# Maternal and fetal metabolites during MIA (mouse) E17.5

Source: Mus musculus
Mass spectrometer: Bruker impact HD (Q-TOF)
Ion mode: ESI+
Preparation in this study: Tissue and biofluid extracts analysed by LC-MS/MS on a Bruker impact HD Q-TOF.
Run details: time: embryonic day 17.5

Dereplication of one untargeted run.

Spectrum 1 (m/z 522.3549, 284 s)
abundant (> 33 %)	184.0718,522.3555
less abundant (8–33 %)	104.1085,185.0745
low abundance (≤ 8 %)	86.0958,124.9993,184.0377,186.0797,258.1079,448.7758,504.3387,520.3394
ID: Composition C26H53NO7P+; not identified further.
Annotated peaks: m/z 124.9993 C2H6O4P+ | m/z 184.0718 C5H15NO4P+ | m/z 522.3555 C26H53NO7P+ (precursor)

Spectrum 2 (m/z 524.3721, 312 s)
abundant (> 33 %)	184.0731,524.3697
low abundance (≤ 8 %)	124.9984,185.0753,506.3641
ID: Composition C26H55NO7P+; not identified further. Likely class: Glycerophospholipids.
Annotated peaks: m/z 184.0731 C5H15NO4P+ | m/z 524.3697 C26H55NO7P+ (precursor)

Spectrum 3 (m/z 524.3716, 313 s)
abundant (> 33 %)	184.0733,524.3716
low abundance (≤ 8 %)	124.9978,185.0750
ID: Composition C26H55NO7P+; not identified further.
Annotated peaks: m/z 184.0733 C5H15NO4P+ | m/z 524.3716 C26H55NO7P+ (precursor)

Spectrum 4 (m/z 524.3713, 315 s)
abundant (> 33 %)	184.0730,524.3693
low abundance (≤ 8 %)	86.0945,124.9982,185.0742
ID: Composition C26H55NO7P+; not identified further. Likely class: Glycerophospholipids.
Annotated peaks: m/z 184.0730 C5H15NO4P+ | m/z 524.3693 C26H55NO7P+ (precursor)

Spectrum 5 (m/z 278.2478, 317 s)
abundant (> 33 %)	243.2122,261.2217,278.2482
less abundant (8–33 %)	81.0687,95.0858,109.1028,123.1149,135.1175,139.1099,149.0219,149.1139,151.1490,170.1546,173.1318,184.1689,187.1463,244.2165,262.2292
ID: Composition C18H32NO+; not identified further.
Annotated peaks: m/z 81.0687 C6H9+ loss of C12H23NO | m/z 95.0858 C7H11+ loss of C11H21NO | m/z 135.1175 C10H15+ loss of C8H17NO | m/z 151.1490 C11H19+ loss of C7H13NO | m/z 170.1546 C10H20NO+ loss of C8H12 | m/z 184.1689 C11H22NO+ loss of C7H10 | m/z 243.2122 C18H27+ loss of H2O + NH3 | m/z 261.2217 C18H29O+ loss of NH3 | m/z 278.2482 C18H32NO+ (precursor)

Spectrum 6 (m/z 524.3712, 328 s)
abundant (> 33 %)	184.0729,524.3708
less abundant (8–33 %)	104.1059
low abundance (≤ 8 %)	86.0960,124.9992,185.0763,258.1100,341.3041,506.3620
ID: [M+H]+ of LPC 18:0, C26H54NO7P (rule-based lipid annotation).
Annotated peaks: m/z 86.0960 C5H12N+ | m/z 104.1059 C5H14NO+ | m/z 124.9992 C2H6O4P+ | m/z 184.0729 C5H15NO4P+ | m/z 506.3620 C26H53NO6P+ loss of H2O | m/z 524.3708 C26H55NO7P+ (precursor)

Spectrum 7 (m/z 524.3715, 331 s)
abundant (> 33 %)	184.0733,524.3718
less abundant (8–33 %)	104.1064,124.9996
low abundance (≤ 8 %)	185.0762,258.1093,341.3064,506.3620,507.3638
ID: Level 3: LPC 18:0 | C26H54NO7P | [M+H]+. Branching and the place of the chain on the backbone are not determined.
Annotated peaks: m/z 104.1064 C5H14NO+ | m/z 124.9996 C2H6O4P+ | m/z 184.0733 C5H15NO4P+ | m/z 506.3620 C26H53NO6P+ loss of H2O | m/z 524.3718 C26H55NO7P+ (precursor)

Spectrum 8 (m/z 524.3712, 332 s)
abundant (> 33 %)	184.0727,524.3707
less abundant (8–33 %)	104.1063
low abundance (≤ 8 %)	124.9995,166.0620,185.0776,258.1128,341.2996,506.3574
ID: Lipid: LPC 18:0 (C26H54NO7P, [M+H]+). The spectrum gives chain length, not branching or attachment site.
Annotated peaks: m/z 104.1063 C5H14NO+ | m/z 124.9995 C2H6O4P+ | m/z 184.0727 C5H15NO4P+ | m/z 506.3574 C26H53NO6P+ loss of H2O | m/z 524.3707 C26H55NO7P+ (precursor)
